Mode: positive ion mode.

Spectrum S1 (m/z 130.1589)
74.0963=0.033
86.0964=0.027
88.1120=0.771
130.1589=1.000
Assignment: Ion formula C8H20N+; adduct and structure open. Class: Organonitrogen compounds. Eluted at 605 s.
Assigned peaks: 74.0963 C4H12N+; 88.1120 C5H14N+; 130.1589 C8H20N+ precursor

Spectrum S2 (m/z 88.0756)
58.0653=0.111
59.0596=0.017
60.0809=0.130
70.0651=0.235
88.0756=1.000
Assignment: C4H10NO+; most likely C4H9NO as [M+H]+. No structure assigned. Eluted at 611 s.
Assigned peaks: 58.0653 C3H8N+; 60.0809 C3H10N+; 70.0651 C4H8N+; 88.0756 C4H10NO+ precursor
Candidates for C4H9NO [M+H]+, with the chance of each: Morpholine, C1COCCN1, p=0.34; (1-methylaziridin-2-yl)methanol, CN1CC1CO, p=0.14; 1-ethylaziridin-2-ol, CCN1CC1O, p=0.09; 2-(1-Aziridinyl)ethanol, OCCN1CC1, p=0.05; none of these, p=0.38

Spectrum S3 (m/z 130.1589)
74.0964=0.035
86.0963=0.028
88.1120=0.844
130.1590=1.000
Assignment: Ion formula C8H20N+; adduct and structure open. Eluted at 616 s.
Assigned peaks: 74.0964 C4H12N+; 88.1120 C5H14N+; 130.1590 C8H20N+ precursor

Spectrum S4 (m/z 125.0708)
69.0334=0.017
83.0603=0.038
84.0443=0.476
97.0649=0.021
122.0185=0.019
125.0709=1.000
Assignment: Ion formula C6H9N2O+; adduct and structure open. Eluted at 618 s.
Assigned peaks: 83.0603 C4H7N2+; 84.0443 C4H6NO+; 125.0709 C6H9N2O+ precursor

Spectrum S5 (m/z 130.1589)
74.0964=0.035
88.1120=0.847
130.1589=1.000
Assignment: Ion formula C8H20N+; adduct and structure open. Class: Organonitrogen compounds. Eluted at 626 s.
Assigned peaks: 74.0964 C4H12N+; 88.1120 C5H14N+; 130.1589 C8H20N+ precursor

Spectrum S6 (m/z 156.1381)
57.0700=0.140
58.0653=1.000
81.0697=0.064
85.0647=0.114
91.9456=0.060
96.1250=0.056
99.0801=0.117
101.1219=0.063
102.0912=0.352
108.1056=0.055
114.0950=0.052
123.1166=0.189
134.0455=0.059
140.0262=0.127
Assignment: C9H18NO+; most likely C9H17NO as [M+H]+. No structure assigned. Eluted at 626 s.
Assigned peaks: 57.0700 C4H9+; 58.0653 C3H8N+; 81.0697 C6H9+; 85.0647 C5H9O+; 99.0801 C6H11O+; 102.0912 C5H12NO+
Candidates for C9H17NO [M+H]+, with the chance of each: Triacetonamine, CC1(C)CC(=O)CC(C)(C)N1, p=0.32; none of these, p=0.68

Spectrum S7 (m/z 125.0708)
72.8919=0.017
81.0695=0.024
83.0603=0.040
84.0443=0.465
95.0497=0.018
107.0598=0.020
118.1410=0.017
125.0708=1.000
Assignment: Ion formula C6H9N2O+; adduct and structure open. Eluted at 628 s.
Assigned peaks: 83.0603 C4H7N2+; 84.0443 C4H6NO+; 107.0598 C6H7N2+; 125.0708 C6H9N2O+ precursor

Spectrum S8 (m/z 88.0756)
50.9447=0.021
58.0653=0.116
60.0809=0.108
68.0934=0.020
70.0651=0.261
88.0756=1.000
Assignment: Ion formula C4H10NO+; adduct and structure open. Eluted at 633 s.
Assigned peaks: 58.0653 C3H8N+; 60.0809 C3H10N+; 70.0651 C4H8N+; 88.0756 C4H10NO+ precursor

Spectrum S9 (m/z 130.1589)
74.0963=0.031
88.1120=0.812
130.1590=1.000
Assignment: Ion formula C8H20N+; adduct and structure open. Class: Organonitrogen compounds. Eluted at 637 s.
Assigned peaks: 88.1120 C5H14N+; 130.1590 C8H20N+ precursor

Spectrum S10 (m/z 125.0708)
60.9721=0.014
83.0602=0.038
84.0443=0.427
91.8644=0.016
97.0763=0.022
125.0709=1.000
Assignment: Ion formula C6H9N2O+; adduct and structure open. Eluted at 639 s.
Assigned peaks: 83.0602 C4H7N2+; 84.0443 C4H6NO+; 97.0763 C5H9N2+; 125.0709 C6H9N2O+ precursor

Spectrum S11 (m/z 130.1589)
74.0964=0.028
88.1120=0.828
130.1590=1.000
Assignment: Ion formula C8H20N+; adduct and structure open. Class: Organonitrogen compounds. Eluted at 647 s.
Assigned peaks: 88.1120 C5H14N+; 130.1590 C8H20N+ precursor

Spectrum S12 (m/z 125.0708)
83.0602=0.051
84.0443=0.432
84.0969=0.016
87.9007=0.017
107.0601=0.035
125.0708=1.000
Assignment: Ion formula C6H9N2O+; adduct and structure open. Eluted at 650 s.
Assigned peaks: 83.0602 C4H7N2+; 84.0443 C4H6NO+; 107.0601 C6H7N2+; 125.0708 C6H9N2O+ precursor

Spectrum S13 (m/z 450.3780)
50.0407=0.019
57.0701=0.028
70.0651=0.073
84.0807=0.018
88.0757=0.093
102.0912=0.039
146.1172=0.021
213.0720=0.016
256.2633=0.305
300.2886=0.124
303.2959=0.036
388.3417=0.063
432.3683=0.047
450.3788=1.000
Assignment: Ion formula C24H52NO6+; adduct and structure open. Eluted at 651 s.
Assigned peaks: 57.0701 C4H9+; 70.0651 C4H8N+; 84.0807 C5H10N+; 88.0757 C4H10NO+; 102.0912 C5H12NO+; 146.1172 C7H16NO2+; 256.2633 C16H34NO+; 300.2886 C18H38NO2+; 388.3417 C22H46NO4+; 432.3683 C24H50NO5+; 450.3788 C24H52NO6+ precursor

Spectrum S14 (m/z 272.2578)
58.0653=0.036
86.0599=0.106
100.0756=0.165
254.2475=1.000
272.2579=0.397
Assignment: C16H34NO2+; most likely C16H33NO2 as [M+H]+. No structure assigned. Eluted at 652 s.
Assigned peaks: 86.0599 C4H8NO+; 100.0756 C5H10NO+; 254.2475 C16H32NO+; 272.2579 C16H34NO2+ precursor
Candidates for C16H33NO2 [M+H]+, with the chance of each: CCCCCCCCCCCCN1CCOC(O)C1 (in silico), p=0.11; none of these, p=0.89

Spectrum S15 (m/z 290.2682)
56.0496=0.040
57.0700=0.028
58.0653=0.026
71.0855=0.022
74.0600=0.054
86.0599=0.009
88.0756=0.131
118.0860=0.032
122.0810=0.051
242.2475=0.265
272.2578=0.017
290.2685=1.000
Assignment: Ion formula C16H36NO3+; adduct and structure open. Class: Organonitrogen compounds. Eluted at 656 s.
Assigned peaks: 56.0496 C3H6N+; 57.0700 C4H9+; 58.0653 C3H8N+; 71.0855 C5H11+; 74.0600 C3H8NO+; 88.0756 C4H10NO+; 118.0860 C5H12NO2+; 122.0810 C4H12NO3+; 242.2475 C15H32NO+; 272.2578 C16H34NO2+; 290.2685 C16H36NO3+ precursor

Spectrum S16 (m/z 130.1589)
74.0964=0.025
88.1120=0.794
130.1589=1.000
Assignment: Ion formula C8H20N+; adduct and structure open. Class: Organonitrogen compounds. Eluted at 658 s.
Assigned peaks: 88.1120 C5H14N+; 130.1589 C8H20N+ precursor

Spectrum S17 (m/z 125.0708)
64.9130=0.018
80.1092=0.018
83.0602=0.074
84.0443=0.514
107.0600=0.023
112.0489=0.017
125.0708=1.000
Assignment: Ion formula C6H9N2O+; adduct and structure open. Eluted at 661 s.
Assigned peaks: 83.0602 C4H7N2+; 84.0443 C4H6NO+; 107.0600 C6H7N2+; 125.0708 C6H9N2O+ precursor

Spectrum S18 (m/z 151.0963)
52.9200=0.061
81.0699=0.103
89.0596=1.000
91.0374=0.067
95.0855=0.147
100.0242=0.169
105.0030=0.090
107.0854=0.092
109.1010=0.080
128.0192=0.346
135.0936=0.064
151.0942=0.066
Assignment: C6H15O4+; most likely C6H14O4 as [M+H]+. No structure assigned. Class: Organooxygen compounds. Eluted at 661 s.
Assigned peaks: 89.0596 C4H9O2+
Candidates for C6H14O4 [M+H]+, with the chance of each: Triethylene glycol, OCCOCCOCCO, p=0.53; none of these, p=0.47

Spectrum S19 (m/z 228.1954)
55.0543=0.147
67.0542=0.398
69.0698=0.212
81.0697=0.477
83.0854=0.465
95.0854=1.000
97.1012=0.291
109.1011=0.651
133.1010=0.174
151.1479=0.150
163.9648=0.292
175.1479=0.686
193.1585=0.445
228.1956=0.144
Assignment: Ion formula C13H26NO2+; adduct and structure open. Eluted at 666 s.
Assigned peaks: 55.0543 C4H7+; 67.0542 C5H7+; 69.0698 C5H9+; 81.0697 C6H9+; 83.0854 C6H11+; 95.0854 C7H11+; 97.1012 C7H13+; 109.1011 C8H13+; 133.1010 C10H13+; 151.1479 C11H19+; 175.1479 C13H19+; 193.1585 C13H21O+; 228.1956 C13H26NO2+ precursor

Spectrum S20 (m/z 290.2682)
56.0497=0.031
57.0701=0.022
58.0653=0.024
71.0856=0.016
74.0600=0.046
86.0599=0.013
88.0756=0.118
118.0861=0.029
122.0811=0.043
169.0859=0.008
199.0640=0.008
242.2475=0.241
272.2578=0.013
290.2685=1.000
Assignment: C16H36NO3+; most likely C16H35NO3 as [M+H]+. No structure assigned. Eluted at 667 s.
Assigned peaks: 56.0497 C3H6N+; 57.0701 C4H9+; 58.0653 C3H8N+; 71.0856 C5H11+; 74.0600 C3H8NO+; 86.0599 C4H8NO+; 88.0756 C4H10NO+; 118.0861 C5H12NO2+; 122.0811 C4H12NO3+; 242.2475 C15H32NO+; 272.2578 C16H34NO2+; 290.2685 C16H36NO3+ precursor
Candidates for C16H35NO3 [M+H]+, with the chance of each: N,N-bis(2-hydroxyethyl)dodecan-1-amine oxide, CCCCCCCCCCCC[N+]([O-])(CCO)CCO, p=0.49; none of these, p=0.51

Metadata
Species: Komagataella phaffii
Acquired on: Q Exactive HF
Preparation in this study: Acquity HSS T3 reverse phase column (2.1 x 150 mm, 1.8 um); A: water 0.1% formic acid, B: 95% acetonitrile; Q Exactive HF, DDA, positive mode.
Method: reverse phase, positive mode, DDA, Q Exactive HF
Dataset: Komagataella phaffii metabolites RP ACN
Accession: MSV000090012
